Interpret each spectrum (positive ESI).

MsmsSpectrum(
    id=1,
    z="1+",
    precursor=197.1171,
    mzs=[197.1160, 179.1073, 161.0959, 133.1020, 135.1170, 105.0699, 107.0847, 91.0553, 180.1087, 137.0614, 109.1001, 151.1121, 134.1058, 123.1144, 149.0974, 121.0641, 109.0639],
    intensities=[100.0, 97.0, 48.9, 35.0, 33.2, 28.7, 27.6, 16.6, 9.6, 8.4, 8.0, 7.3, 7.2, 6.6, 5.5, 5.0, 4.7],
    annotation=["precursor", "C11H15O2+ loss of H2O", "C11H13O+ loss of 2 H2O", "C10H13+ loss of CH2O2 + H2O", "C10H15+ loss of CH2O3", "C8H9+ loss of C3H8O3", "C8H11+ loss of C3H6O3", "", "", "", "C8H13+ loss of C3H4O3", "C10H15O+ loss of CH2O2", "", "", "", "C8H9O+ loss of C3H8O2", "C7H9O+ loss of C4H8O2"]
)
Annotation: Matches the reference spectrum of Loliolide. Formula C11H16O3, ion [M+H]+, structure O1C(=O)C=C2C(C)(C)CC(O)CC12C. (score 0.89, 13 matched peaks). tR 164 s.

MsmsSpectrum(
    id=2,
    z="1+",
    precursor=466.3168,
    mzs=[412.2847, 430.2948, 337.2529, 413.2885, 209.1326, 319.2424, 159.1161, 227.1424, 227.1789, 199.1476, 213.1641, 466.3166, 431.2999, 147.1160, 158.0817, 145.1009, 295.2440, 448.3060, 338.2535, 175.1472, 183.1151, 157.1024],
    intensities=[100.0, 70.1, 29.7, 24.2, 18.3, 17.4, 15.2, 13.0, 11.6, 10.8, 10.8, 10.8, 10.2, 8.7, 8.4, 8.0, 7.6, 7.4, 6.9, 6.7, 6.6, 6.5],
    annotation=["C26H38NO3+ loss of 3 H2O", "C26H40NO4+ loss of 2 H2O", "C24H33O+ loss of C2H11NO5", "", "C16H17+", "C24H31+ loss of C2H13NO6", "C12H15+", "C16H19O+", "C17H23+", "C15H19+", "C16H21+", "precursor", "", "", "C7H12NO3+", "", "", "C26H42NO5+ loss of H2O", "", "C13H19+", "", ""]
)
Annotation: [M+H]+, C26H43NO6, CC(CCC(O)=NCC(=O)O)C1CCC2C3C(O)CC4CC(O)CCC4(C)C3CC(O)C12C, glycocholic acid [level 2]. tR 183 s.

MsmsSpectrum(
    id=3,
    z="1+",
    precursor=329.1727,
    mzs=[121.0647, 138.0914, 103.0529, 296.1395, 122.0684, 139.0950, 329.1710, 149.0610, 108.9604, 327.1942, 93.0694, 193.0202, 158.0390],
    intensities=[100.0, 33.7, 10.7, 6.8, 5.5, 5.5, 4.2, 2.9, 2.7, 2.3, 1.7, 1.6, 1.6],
    annotation=["C8H9O+", "", "", "", "", "", "precursor", "", "", "", "", "", ""]
)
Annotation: Ion formula C18H26NaO4+; adduct and structure open. This ion alone may not settle the call. tR 211 s.

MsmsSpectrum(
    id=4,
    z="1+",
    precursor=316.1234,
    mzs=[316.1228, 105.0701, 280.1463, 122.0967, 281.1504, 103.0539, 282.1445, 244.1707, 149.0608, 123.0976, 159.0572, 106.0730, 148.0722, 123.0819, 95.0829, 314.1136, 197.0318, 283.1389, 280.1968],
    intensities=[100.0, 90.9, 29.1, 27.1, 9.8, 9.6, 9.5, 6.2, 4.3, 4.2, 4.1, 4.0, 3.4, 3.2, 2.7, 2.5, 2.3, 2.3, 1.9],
    annotation=["precursor", "C8H9+", "C16H23ClNO+ loss of HCl", "C8H12N+ loss of C8H12Cl2O", "", "C8H7+", "", "", "", "", "C8H12ClO+ loss of C8H12ClN", "", "", "", "", "", "", "", ""]
)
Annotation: Likely formula C16H23Cl2NO ([M+H]+, ion C16H24Cl2NO+). tR 267 s.
Candidates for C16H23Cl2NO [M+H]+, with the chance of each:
- O=C(CCCCCCC(Cl)Cl)NCCc1ccccc1 (in silico) 14%
- not listed 86%

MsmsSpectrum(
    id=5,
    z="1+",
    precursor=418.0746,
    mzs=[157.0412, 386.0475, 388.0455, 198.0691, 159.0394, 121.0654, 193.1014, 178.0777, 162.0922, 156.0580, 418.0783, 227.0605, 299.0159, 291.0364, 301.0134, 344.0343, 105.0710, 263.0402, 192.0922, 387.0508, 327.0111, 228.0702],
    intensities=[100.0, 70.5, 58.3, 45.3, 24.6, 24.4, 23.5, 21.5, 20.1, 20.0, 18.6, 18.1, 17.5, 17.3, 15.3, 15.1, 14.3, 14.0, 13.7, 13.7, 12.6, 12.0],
    annotation=["C8H10ClO+", "C18H19Cl3NO2+ loss of CH4O", "", "C10H13ClNO+", "", "C8H9O+", "C15H13+", "C14H10+•", "C10H12NO+", "C8H11ClN+", "precursor", "", "C15H14Cl3+ loss of C4H9NO3", "", "", "", "", "C15H13Cl2+ loss of C4H10ClNO3", "", "", "C16H14Cl3O+ loss of C3H9NO2", "C15H13Cl+•"]
)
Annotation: Likely formula C19H22Cl3NO3 ([M+H]+, ion C19H23Cl3NO3+). tR 334 s.
Candidates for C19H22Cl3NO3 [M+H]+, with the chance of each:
- Taveuniamide E, COC(=O)C(CCC#CC=C(Cl)Cl)C(CCCC#CC=CCl)NC(C)=O 44%
- COC(=O)C(CCC#CC=CCl)C(CCCC#CC=C(Cl)Cl)NC(C)=O (in silico) 3%
- not listed 53%

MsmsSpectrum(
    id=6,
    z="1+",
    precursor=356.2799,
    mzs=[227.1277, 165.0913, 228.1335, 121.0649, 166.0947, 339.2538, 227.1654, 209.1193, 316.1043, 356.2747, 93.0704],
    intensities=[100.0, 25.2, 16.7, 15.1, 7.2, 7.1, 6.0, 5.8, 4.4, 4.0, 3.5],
    annotation=["C12H19O4+ loss of C8H19N", "C10H13O2+ loss of C10H25NO2", "", "C8H9O+", "", "C20H35O4+ loss of NH3", "C13H23O3+ loss of C7H15NO", "", "", "", ""]
)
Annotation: Ion formula C20H38NO4+; adduct and structure open. tR 335 s.

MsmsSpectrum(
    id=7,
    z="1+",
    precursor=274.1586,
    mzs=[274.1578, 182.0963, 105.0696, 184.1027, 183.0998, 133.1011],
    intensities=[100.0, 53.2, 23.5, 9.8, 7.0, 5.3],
    annotation=["precursor", "C13H12N+ loss of C7H8", "C8H9+ loss of C12H11N", "", "", "C10H13+ loss of C10H7N"]
)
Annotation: Likely formula C20H19N ([M+H]+, ion C20H20N+). tR 414 s.

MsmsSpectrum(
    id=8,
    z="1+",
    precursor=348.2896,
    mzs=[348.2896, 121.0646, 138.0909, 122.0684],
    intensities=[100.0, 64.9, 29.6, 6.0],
    annotation=["precursor", "C8H9O+", "C8H12NO+", ""]
)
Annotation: Ion formula C22H38NO2+; adduct and structure open. tR 428 s.

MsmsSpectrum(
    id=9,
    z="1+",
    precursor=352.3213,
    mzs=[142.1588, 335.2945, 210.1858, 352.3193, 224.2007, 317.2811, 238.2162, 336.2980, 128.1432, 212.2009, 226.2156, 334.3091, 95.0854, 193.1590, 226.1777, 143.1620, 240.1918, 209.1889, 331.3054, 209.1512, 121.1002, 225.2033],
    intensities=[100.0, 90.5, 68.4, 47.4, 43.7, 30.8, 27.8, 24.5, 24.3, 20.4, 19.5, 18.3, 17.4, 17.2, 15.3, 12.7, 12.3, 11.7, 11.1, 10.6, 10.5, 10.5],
    annotation=["C9H20N+", "C22H39O2+ loss of NH3", "C13H24NO+ loss of C9H18O", "precursor", "C14H26NO+ loss of C8H16O", "", "C15H28NO+ loss of C7H14O", "", "C8H18N+", "C13H26NO+ loss of C9H16O", "C14H28NO+ loss of C8H14O", "C22H40NO+ loss of H2O", "C7H11+", "C13H21O+ loss of C9H21NO", "", "", "", "C14H25O+ loss of C8H17NO", "", "", "C9H13+", ""]
)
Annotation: Likely formula C22H41NO2 ([M+H]+, ion C22H42NO2+). tR 443 s.

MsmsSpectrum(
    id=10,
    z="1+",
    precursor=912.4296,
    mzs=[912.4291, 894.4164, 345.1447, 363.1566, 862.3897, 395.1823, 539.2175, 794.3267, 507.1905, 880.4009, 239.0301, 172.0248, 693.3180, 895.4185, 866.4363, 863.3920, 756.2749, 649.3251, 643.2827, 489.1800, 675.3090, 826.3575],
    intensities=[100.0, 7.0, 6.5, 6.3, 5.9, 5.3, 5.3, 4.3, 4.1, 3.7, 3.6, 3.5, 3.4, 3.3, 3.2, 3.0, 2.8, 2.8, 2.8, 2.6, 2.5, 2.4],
    annotation=["precursor", "C43H68N5O9S3+ loss of H2O", "", "", "C42H64N5O8S3+ loss of CH6O2", "", "", "", "", "C42H66N5O9S3+ loss of CH4O", "", "", "", "", "C42H68N5O10S2+ loss of CH2S", "", "C33H50N5O9S3+ loss of C10H20O", "", "", "", "", ""]
)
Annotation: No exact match. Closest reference: Hoiamide A, CCCC(C)C(O)C(C)C1OC(=O)C(C(C)O)NC(=O)C(C(C)C)OC(=O)C(C)C(O)C(C(C)CC)NC(=O)C2(C)CSC(=N2)C2(C)CSC(=N2)c2csc(n2)CC(OC)C1C ([M+H]+ 926.4436), shifted by -14.0157 (-CH2). Formula C43H69N5O10S3, [M+H]+. Suggests one CH2 fewer (demethylated form or lower homolog). Treat the relationship as a lead only. tR 452 s.

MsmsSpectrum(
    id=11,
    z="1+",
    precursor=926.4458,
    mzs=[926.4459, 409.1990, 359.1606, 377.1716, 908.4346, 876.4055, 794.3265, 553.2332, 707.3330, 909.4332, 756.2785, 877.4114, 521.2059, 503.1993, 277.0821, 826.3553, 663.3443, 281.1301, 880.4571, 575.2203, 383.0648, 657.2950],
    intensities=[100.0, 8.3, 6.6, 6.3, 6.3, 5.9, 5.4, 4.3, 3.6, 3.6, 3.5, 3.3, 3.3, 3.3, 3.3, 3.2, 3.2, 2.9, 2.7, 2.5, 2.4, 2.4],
    annotation=["precursor", "", "", "", "C44H70N5O9S3+ loss of H2O", "C43H66N5O8S3+ loss of CH6O2", "C37H56N5O8S3+ loss of C7H16O2", "", "", "", "C33H50N5O9S3+ loss of C11H22O", "C43H67N5O8S3+•", "", "", "", "", "", "", "C43H70N5O10S2+ loss of CH2S", "", "", ""]
)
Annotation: C44H71N5O10S3, [M+H]+: Hoiamide A or an isomer (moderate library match). CCCC(C)C(O)C(C)C1OC(=O)C(C(C)O)NC(=O)C(C(C)C)OC(=O)C(C)C(O)C(C(C)CC)NC(=O)C2(C)CSC(=N2)C2(C)CSC(=N2)c2csc(n2)CC(OC)C1C. tR 480 s.

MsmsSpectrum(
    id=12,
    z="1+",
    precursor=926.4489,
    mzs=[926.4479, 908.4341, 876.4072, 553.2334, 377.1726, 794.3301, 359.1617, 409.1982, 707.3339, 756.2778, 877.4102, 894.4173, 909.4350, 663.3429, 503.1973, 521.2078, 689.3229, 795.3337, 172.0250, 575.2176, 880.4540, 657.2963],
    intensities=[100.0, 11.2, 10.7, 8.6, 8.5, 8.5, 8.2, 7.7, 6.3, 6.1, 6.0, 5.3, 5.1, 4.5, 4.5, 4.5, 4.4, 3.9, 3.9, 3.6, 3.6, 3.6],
    annotation=["precursor", "C44H70N5O9S3+ loss of H2O", "C43H66N5O8S3+ loss of CH6O2", "", "", "", "", "", "", "C33H50N5O9S3+ loss of C11H22O", "C43H67N5O8S3+•", "C43H68N5O9S3+ loss of CH4O", "", "", "", "", "", "", "", "", "C43H70N5O10S2+ loss of CH2S", ""]
)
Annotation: Level 2: Hoiamide A | C44H71N5O10S3 | [M+H]+ | CCCC(C)C(O)C(C)C1OC(=O)C(C(C)O)NC(=O)C(C(C)C)OC(=O)C(C)C(O)C(C(C)CC)NC(=O)C2(C)CSC(=N2)C2(C)CSC(=N2)c2csc(n2)CC(OC)C1C Stereochemistry is not determined. tR 482 s.

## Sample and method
Source: Cyanobacteria
Acquired on: maXis
Title: Cyanobacteria Plate 32 33 34
